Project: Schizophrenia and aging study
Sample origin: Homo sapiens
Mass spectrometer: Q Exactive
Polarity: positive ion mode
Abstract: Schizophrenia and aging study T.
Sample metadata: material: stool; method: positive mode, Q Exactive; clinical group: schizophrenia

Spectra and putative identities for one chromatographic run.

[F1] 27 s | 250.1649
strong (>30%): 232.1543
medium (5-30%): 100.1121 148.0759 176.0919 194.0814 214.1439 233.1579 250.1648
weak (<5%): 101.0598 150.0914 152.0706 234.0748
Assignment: Ion C11H24NO5+, likely [M+H]+ of C11H23NO5; structure open. Class: Organooxygen compounds.
Candidates for C11H23NO5 [M+H]+, with the chance of each: 3-[butyl(methyl)amino]-6-(hydroxymethyl)oxane-2,4,5-triol, CCCCN(C)C1C(O)OC(CO)C(O)C1O: 0.24; 3,4,5,6-tetrahydroxy-2-(pentylamino)hexanal, CCCCCNC(C=O)C(O)C(O)C(O)CO: 0.11; CCC(C)N(C)C1C(O)OC(CO)C(O)C1O: 0.04; not listed: 0.61
Assigned peaks: 100.1121: C6H14N+; 101.0598: C5H9O2+; 148.0759: C9H10NO+; 152.0706: C8H10NO2+ loss of C3H14O3; 176.0919: C7H14NO4+ loss of C4H10O; 214.1439: C11H20NO3+ loss of 2 H2O; 232.1543: C11H22NO4+ loss of H2O; 250.1648: precursor

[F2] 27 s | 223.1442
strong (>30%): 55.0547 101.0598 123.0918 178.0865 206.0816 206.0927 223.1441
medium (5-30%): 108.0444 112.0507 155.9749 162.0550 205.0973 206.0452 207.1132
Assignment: Composition C12H19N2O2+; not identified further.
Assigned peaks: 55.0547: C4H7+; 101.0598: C5H9O2+; 108.0444: C6H6NO+; 123.0918: C7H11N2+; 178.0865: C10H12NO2+ loss of C2H7N; 207.1132: C11H15N2O2+ loss of CH4; 223.1441: precursor

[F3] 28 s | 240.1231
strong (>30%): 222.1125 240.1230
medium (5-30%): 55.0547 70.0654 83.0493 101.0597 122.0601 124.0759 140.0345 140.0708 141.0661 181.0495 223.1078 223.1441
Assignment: Composition C12H18NO4+; not identified further.
Assigned peaks: 55.0547: C4H7+; 70.0654: C4H8N+; 83.0493: C5H7O+; 101.0597: C5H9O2+; 122.0601: C7H8NO+; 124.0759: C7H10NO+; 140.0345: C6H6NO3+; 140.0708: C7H10NO2+; 181.0495: C9H9O4+ loss of C3H9N; 222.1125: C12H16NO3+ loss of H2O; 240.1230: precursor

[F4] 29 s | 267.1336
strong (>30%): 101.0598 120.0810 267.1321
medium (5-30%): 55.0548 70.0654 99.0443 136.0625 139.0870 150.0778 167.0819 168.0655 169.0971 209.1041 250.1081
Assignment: Not annotated.

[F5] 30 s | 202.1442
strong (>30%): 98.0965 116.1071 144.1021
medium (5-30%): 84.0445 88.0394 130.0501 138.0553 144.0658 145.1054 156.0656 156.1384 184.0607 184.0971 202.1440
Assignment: Ion C10H20NO3+, likely [M+H]+ of C10H19NO3; structure open. Class: Carboxylic acids and derivatives.
Candidates for C10H19NO3 [M+H]+, with the chance of each: CCC(C)C(NCCC(C)=O)C(=O)O (in silico): 0.05; CC(=O)CC(C)NC(C(=O)O)C(C)C: 0.05; CC(=O)CCNC(CC(C)C)C(=O)O (in silico): 0.04; not listed: 0.86
Assigned peaks: 84.0445: C4H6NO+; 88.0394: C3H6NO2+; 98.0965: C6H12N+; 116.1071: C6H14NO+ loss of C4H6O2; 130.0501: C5H8NO3+ loss of C5H12; 144.0658: C6H10NO3+ loss of C4H10; 144.1021: C7H14NO2+ loss of C3H6O; 156.1384: C9H18NO+ loss of CH2O2; 202.1440: precursor

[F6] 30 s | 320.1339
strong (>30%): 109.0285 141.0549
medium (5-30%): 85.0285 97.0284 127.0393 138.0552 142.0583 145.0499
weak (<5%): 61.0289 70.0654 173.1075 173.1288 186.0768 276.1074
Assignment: Composition C13H22NO8+; not identified further. Class: Organooxygen compounds.
Assigned peaks: 85.0285: C4H5O2+; 97.0284: C5H5O2+; 109.0285: C6H5O2+; 127.0393: C6H7O3+; 141.0549: C7H9O3+; 145.0499: C6H9O4+

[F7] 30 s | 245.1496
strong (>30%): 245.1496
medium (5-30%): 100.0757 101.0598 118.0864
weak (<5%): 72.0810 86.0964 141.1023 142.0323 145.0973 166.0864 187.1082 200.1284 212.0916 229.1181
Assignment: Composition C11H21N2O4+; not identified further.
Assigned peaks: 72.0810: C4H10N+; 86.0964: C5H12N+; 100.0757: C5H10NO+; 101.0598: C5H9O2+; 118.0864: C5H12NO2+; 141.1023: C7H13N2O+; 145.0973: C6H13N2O2+; 166.0864: C9H12NO2+ loss of C2H9NO2; 187.1082: C8H15N2O3+ loss of C3H6O; 200.1284: C10H18NO3+ loss of CH3NO; 229.1181: C10H17N2O4+ loss of CH4; 245.1496: precursor

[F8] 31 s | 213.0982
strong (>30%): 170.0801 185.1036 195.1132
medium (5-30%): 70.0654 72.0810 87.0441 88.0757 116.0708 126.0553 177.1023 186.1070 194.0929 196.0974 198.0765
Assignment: Ion C8H13N4O3+, likely [M+H]+ of C8H12N4O3; structure open. Class: Diazines.
Candidates for C8H12N4O3 [M+H]+, with the chance of each: CN(C=O)c1c(N)n(C)c(=O)n(C)c1=O: 0.42; COc1nc(N)nc(OC)c1N(C)C=O (in silico): 0.03; not listed: 0.55
Assigned peaks: 70.0654: C4H8N+; 72.0810: C4H10N+; 87.0441: C4H7O2+; 88.0757: C4H10NO+; 116.0708: C5H10NO2+ loss of C3H3N3O; 126.0553: C6H8NO2+ loss of C2H5N3O; 170.0801: C6H10N4O2+•; 185.1036: C7H13N4O2+ loss of CO

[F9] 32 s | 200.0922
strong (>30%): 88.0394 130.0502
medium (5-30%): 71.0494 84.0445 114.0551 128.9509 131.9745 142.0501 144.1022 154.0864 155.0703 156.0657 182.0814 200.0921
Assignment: Tentative composition C9H14NO4+.
Assigned peaks: 71.0494: C4H7O+; 84.0445: C4H6NO+; 88.0394: C3H6NO2+; 114.0551: C5H8NO2+ loss of C4H6O2; 130.0502: C5H8NO3+ loss of C4H6O; 142.0501: C6H8NO3+ loss of C3H6O; 144.1022: C7H14NO2+ loss of C2O2; 154.0864: C8H12NO2+ loss of CH2O2; 155.0703: C8H11O3+ loss of CH3NO; 156.0657: C7H10NO3+ loss of C2H4O; 182.0814: C9H12NO3+ loss of H2O; 200.0921: precursor

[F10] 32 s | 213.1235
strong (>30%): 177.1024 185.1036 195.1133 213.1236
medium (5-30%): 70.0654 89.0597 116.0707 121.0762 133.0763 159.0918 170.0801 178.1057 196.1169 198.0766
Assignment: Ion C10H17N2O3+, likely [M+H]+ of C10H16N2O3; structure open.
Candidates for C10H16N2O3 [M+H]+, with the chance of each: OCCc1cnc(CCO)c(CCO)n1 (in silico): 0.16; not listed: 0.84
Assigned peaks: 70.0654: C4H8N+; 89.0597: C4H9O2+; 116.0707: C5H10NO2+ loss of C5H7NO; 121.0762: C7H9N2+ loss of C3H8O3; 133.0763: C8H9N2+ loss of C2H8O3; 159.0918: C10H11N2+ loss of 3 H2O; 177.1024: C10H13N2O+ loss of 2 H2O; 195.1133: C10H15N2O2+ loss of H2O; 213.1236: precursor

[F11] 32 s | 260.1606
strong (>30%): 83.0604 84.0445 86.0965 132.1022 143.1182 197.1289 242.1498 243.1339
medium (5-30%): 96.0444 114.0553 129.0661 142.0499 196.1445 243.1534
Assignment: Ion C11H22N3O4+, likely [M+H]+ of C11H21N3O4; structure open.
Candidates for C11H21N3O4 [M+H]+, with the chance of each: Gln-Ile, CCC(C)C(NC(=O)C(N)CCC(N)=O)C(=O)O: 0.10; Gln-Leu, CC(C)CC(NC(=O)C(N)CCC(N)=O)C(=O)O: 0.06; not listed: 0.84
Assigned peaks: 83.0604: C4H7N2+; 84.0445: C4H6NO+; 86.0965: C5H12N+; 96.0444: C5H6NO+; 114.0553: C5H8NO2+; 129.0661: C5H9N2O2+; 132.1022: C6H14NO2+; 142.0499: C6H8NO3+; 143.1182: C7H15N2O+; 196.1445: C10H18N3O+ loss of CH2O2 + H2O; 197.1289: C10H17N2O2+ loss of CH5NO2; 242.1498: C11H20N3O3+ loss of H2O; 243.1339: C11H19N2O4+ loss of NH3

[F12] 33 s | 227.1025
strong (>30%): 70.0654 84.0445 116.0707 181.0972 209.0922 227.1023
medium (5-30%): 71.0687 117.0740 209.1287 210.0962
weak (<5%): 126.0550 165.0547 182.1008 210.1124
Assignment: Neutral formula C10H14N2O4 ([M+H]+); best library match PyroGlu-Pro, SMILES O=C1CCC(C(=O)N2CCCC2C(=O)O)N1. Stereochemistry is not determined.
Assigned peaks: 70.0654: C4H8N+ pyrrolinium (proline/pyrrolidine immonium); 84.0445: C4H6NO+; 116.0707: C5H10NO2+; 126.0550: C6H8NO2+; 181.0972: C9H13N2O2+ loss of CH2O2; 209.0922: C10H13N2O3+ loss of H2O; 227.1023: precursor

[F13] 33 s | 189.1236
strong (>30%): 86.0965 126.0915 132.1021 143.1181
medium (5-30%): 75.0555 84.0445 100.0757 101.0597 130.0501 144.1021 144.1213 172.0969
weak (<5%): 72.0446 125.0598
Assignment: Ion C8H17N2O3+, likely [M+H]+ of C8H16N2O3; structure open.
Candidates for C8H16N2O3 [M+H]+, with the chance of each: Gly-Ile, CCC(C)C(NC(=O)CN)C(=O)O: 0.21; Gly-Leu, CC(C)CC(NC(=O)CN)C(=O)O: 0.04; not listed: 0.75
Assigned peaks: 72.0446: C3H6NO+; 75.0555: C2H7N2O+; 84.0445: C4H6NO+; 86.0965: C5H12N+; 100.0757: C5H10NO+ loss of C3H7NO2; 101.0597: C5H9O2+ loss of C3H8N2O; 125.0598: C7H9O2+ loss of CH8N2O; 126.0915: C7H12NO+ loss of CH5NO2; 130.0501: C5H8NO3+ loss of C3H9N; 132.1021: C6H14NO2+ loss of C2H3NO; 143.1181: C7H15N2O+ loss of CH2O2; 144.1021: C7H14NO2+ loss of CH3NO; 172.0969: C8H14NO3+ loss of NH3

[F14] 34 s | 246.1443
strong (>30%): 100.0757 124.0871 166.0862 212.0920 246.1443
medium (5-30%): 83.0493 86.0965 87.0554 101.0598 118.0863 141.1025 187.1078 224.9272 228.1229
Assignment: Ion C10H20N3O4+, likely [M+H]+ of C10H19N3O4; structure open.
Candidates for C10H19N3O4 [M+H]+, with the chance of each: Asparaginyl-Isoleucine, CCC(C)C(NC(=O)C(N)CC(N)=O)C(=O)O: 0.06; Asn-Leu, CC(C)CC(NC(=O)C(N)CC(N)=O)C(=O)O: 0.05; not listed: 0.89
Assigned peaks: 83.0493: C5H7O+; 86.0965: C5H12N+; 87.0554: C3H7N2O+; 100.0757: C5H10NO+; 101.0598: C5H9O2+; 118.0863: C5H12NO2+; 124.0871: C6H10N3+; 141.1025: C7H13N2O+; 166.0862: C9H12NO2+ loss of CH8N2O2; 187.1078: C8H15N2O3+ loss of C2H5NO; 246.1443: precursor

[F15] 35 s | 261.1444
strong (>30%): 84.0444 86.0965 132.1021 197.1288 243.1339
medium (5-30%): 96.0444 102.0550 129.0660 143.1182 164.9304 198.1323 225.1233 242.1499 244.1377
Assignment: Ion C11H21N2O5+, likely [M+H]+ of C11H20N2O5; structure open.
Candidates for C11H20N2O5 [M+H]+, with the chance of each: glutamylisoleucine, CCC(C)C(NC(=O)C(N)CCC(=O)O)C(=O)O: 0.43; Glu-Leu, CC(C)CC(NC(=O)C(N)CCC(=O)O)C(=O)O: 0.03; gamma-Glu-Ile, CCC(C)C(NC(=O)CCC(N)C(=O)O)C(=O)O: 0.03; not listed: 0.51
Assigned peaks: 84.0444: C4H6NO+; 86.0965: C5H12N+; 96.0444: C5H6NO+; 102.0550: C4H8NO2+; 129.0660: C5H9N2O2+; 132.1021: C6H14NO2+; 143.1182: C7H15N2O+; 197.1288: C10H17N2O2+ loss of CH2O2 + H2O; 225.1233: C11H17N2O3+ loss of 2 H2O; 243.1339: C11H19N2O4+ loss of H2O

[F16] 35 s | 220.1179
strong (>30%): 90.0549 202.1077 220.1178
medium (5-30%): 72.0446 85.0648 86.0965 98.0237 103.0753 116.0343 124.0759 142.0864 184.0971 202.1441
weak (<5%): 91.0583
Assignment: Putatively pantothenic acid (C9H17NO5, [M+H]+): CC(C)(CO)C(O)C(=O)NCCC(=O)O.
Assigned peaks: 72.0446: C3H6NO+; 85.0648: C5H9O+; 86.0965: C5H12N+; 90.0549: C3H8NO2+; 98.0237: C4H4NO2+; 103.0753: C5H11O2+; 116.0343: C4H6NO3+; 124.0759: C7H10NO+ loss of C2H8O4; 142.0864: C7H12NO2+ loss of C2H6O3; 184.0971: C9H14NO3+ loss of 2 H2O; 202.1077: C9H16NO4+ loss of H2O; 220.1178: precursor

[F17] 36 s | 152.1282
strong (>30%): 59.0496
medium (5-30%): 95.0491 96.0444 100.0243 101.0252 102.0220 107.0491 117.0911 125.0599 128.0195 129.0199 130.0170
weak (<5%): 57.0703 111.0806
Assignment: Ion C6H18NO3+, likely [M+NH4]+ of C6H14O3; structure open.
Candidates for C6H14O3 [M+NH4]+, with the chance of each: poly(propylene glycol) macromolecule, CC(O)COC(C)CO: 0.12; 1,1'-oxydi-2-propanol, CC(O)COCC(C)O: 0.07; not listed: 0.81
Assigned peaks: 57.0703: C4H9+ loss of C2H9NO3; 59.0496: C3H7O+ loss of C3H11NO2; 117.0911: C6H13O2+ loss of H2O + NH3

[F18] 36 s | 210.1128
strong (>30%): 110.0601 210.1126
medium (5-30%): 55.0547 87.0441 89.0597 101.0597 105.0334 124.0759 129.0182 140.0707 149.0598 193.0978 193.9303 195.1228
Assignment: Composition C11H16NO3+; not identified further.
Assigned peaks: 55.0547: C4H7+; 87.0441: C4H7O2+; 101.0597: C5H9O2+; 105.0334: C7H5O+; 110.0601: C6H8NO+; 124.0759: C7H10NO+ loss of C4H6O2; 140.0707: C7H10NO2+ loss of C4H6O; 149.0598: C9H9O2+ loss of C2H7NO; 210.1126: precursor

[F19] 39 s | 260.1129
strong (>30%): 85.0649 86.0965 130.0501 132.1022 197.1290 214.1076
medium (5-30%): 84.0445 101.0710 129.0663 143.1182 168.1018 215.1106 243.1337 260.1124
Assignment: Ion C11H18NO6+, likely [M+H]+ of C11H17NO6; structure open.
Assigned peaks: 84.0445: C4H6NO+; 85.0649: C5H9O+; 86.0965: C5H12N+; 130.0501: C5H8NO3+; 132.1022: C6H14NO2+; 168.1018: C9H14NO2+ loss of C2H4O4; 214.1076: C10H16NO4+ loss of CH2O2; 260.1124: precursor

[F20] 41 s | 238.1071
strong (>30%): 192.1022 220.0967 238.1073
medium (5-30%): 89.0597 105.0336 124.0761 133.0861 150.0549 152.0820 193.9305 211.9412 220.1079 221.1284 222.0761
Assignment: Composition C12H16NO4+; not identified further.
Assigned peaks: 89.0597: C4H9O2+; 105.0336: C7H5O+; 124.0761: C7H10NO+; 133.0861: C6H13O3+; 150.0549: C8H8NO2+ loss of C4H8O2; 192.1022: C11H14NO2+ loss of CH2O2; 220.0967: C12H14NO3+ loss of H2O; 222.0761: C11H12NO4+ loss of CH4; 238.1073: precursor

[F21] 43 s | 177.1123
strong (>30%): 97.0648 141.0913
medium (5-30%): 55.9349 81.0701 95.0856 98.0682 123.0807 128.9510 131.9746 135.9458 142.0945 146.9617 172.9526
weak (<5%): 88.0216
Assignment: Ion C8H17O4+, likely [M+H]+ of C8H16O4; structure open.
Candidates for C8H16O4 [M+H]+, with the chance of each: CC(O)C1(O)CCC(O)OC1C (in silico): 0.18; 2,3-Dihydropyrenophorolic acid, CC(O)CCC(O)CCC(=O)O: 0.04; not listed: 0.78
Assigned peaks: 81.0701: C6H9+ loss of C2H8O4; 95.0856: C7H11+ loss of CH6O4; 97.0648: C6H9O+ loss of C2H8O3; 123.0807: C8H11O+ loss of 3 H2O; 141.0913: C8H13O2+ loss of 2 H2O

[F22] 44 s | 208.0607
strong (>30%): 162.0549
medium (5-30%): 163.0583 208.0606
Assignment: Ion C10H10NO4+, likely [M+H]+ of C10H9NO4; structure open.
Assigned peaks: 162.0549: C9H8NO2+ loss of CH2O2; 208.0606: precursor

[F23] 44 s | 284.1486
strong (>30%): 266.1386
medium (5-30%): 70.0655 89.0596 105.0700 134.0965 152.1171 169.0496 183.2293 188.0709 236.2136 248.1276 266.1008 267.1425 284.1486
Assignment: Ion C14H22NO5+, likely [M+H]+ of C14H21NO5; structure open.
Assigned peaks: 70.0655: C4H8N+; 89.0596: C4H9O2+; 105.0700: C8H9+; 134.0965: C9H12N+; 169.0496: C8H9O4+; 188.0709: C11H10NO2+ loss of C3H12O3; 248.1276: C14H18NO3+ loss of 2 H2O; 266.1386: C14H20NO4+ loss of H2O; 284.1486: precursor

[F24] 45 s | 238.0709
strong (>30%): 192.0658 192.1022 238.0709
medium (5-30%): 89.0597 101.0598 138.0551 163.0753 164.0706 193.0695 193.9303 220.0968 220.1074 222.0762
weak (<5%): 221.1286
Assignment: Ion C11H12NO5+, likely [M+H]+ of C11H11NO5; structure open.
Assigned peaks: 101.0598: C5H9O2+; 138.0551: C7H8NO2+; 163.0753: C10H11O2+ loss of CHNO3; 164.0706: C9H10NO2+ loss of C2H2O3; 192.0658: C10H10NO3+ loss of CH2O2; 238.0709: precursor

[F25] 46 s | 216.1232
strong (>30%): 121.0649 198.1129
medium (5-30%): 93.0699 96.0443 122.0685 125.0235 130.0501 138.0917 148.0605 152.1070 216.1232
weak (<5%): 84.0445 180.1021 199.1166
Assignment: Ion C10H18NO4+, likely [M+H]+ of C10H17NO4; structure open.
Assigned peaks: 84.0445: C4H6NO+; 93.0699: C7H9+; 96.0443: C5H6NO+; 121.0649: C8H9O+ loss of C2H9NO3; 130.0501: C5H8NO3+ loss of C5H10O; 138.0917: C8H12NO+ loss of C2H6O3; 148.0605: C5H10NO4+ loss of C5H8; 152.1070: C9H14NO+ loss of CH2O2 + H2O; 198.1129: C10H16NO3+ loss of H2O; 216.1232: precursor

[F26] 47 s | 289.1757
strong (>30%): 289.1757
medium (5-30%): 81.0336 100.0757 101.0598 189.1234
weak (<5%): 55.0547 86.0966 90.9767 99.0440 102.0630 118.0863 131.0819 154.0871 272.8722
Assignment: Composition C13H25N2O5+; not identified further.
Assigned peaks: 55.0547: C4H7+; 81.0336: C5H5O+; 86.0966: C5H12N+; 99.0440: C5H7O2+; 100.0757: C5H10NO+; 101.0598: C5H9O2+; 118.0863: C5H12NO2+; 131.0819: C5H11N2O2+; 154.0871: C8H12NO2+; 189.1234: C8H17N2O3+; 289.1757: precursor

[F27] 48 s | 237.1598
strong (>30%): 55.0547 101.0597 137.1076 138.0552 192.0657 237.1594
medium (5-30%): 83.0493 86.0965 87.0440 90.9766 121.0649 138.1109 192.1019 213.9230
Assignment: Composition C13H21N2O2+; not identified further.
Assigned peaks: 55.0547: C4H7+; 83.0493: C5H7O+; 86.0965: C5H12N+; 87.0440: C4H7O2+; 101.0597: C5H9O2+; 121.0649: C8H9O+; 137.1076: C8H13N2+; 138.0552: C7H8NO2+ loss of C6H13N; 192.1019: C11H14NO2+ loss of C2H7N; 237.1594: precursor

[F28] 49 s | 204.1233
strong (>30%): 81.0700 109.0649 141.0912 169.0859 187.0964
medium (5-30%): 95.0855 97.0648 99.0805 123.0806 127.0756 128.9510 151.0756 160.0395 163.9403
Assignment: Composition C9H18NO4+; not identified further.
Assigned peaks: 81.0700: C6H9+; 95.0855: C7H11+; 97.0648: C6H9O+; 99.0805: C6H11O+; 109.0649: C7H9O+ loss of C2H9NO3; 123.0806: C8H11O+ loss of CH7NO3; 127.0756: C7H11O2+ loss of C2H7NO2; 141.0912: C8H13O2+ loss of CH5NO2; 151.0756: C9H11O2+ loss of 2 H2O + NH3; 169.0859: C9H13O3+ loss of H2O + NH3; 187.0964: C9H15O4+ loss of NH3

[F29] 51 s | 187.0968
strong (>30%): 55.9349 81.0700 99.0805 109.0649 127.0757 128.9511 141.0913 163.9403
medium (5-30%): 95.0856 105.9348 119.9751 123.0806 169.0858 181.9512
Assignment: Ion C9H15O4+, likely [M+H]+ of C9H14O4; structure open.
Assigned peaks: 81.0700: C6H9+; 95.0856: C7H11+ loss of C2H4O4; 99.0805: C6H11O+ loss of C3H4O3; 109.0649: C7H9O+ loss of C2H6O3; 123.0806: C8H11O+ loss of CH2O2 + H2O; 127.0757: C7H11O2+ loss of C2H4O2; 141.0913: C8H13O2+ loss of CH2O2; 169.0858: C9H13O3+ loss of H2O

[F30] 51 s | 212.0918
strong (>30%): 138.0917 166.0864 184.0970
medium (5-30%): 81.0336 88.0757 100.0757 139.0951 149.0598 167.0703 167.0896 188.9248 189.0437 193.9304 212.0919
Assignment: Composition C10H14NO4+; not identified further.
Assigned peaks: 81.0336: C5H5O+; 88.0757: C4H10NO+; 100.0757: C5H10NO+; 138.0917: C8H12NO+ loss of C2H2O3; 149.0598: C9H9O2+ loss of CH5NO2; 166.0864: C9H12NO2+ loss of CH2O2; 167.0703: C9H11O3+ loss of CH3NO; 184.0970: C9H14NO3+ loss of CO; 212.0919: precursor
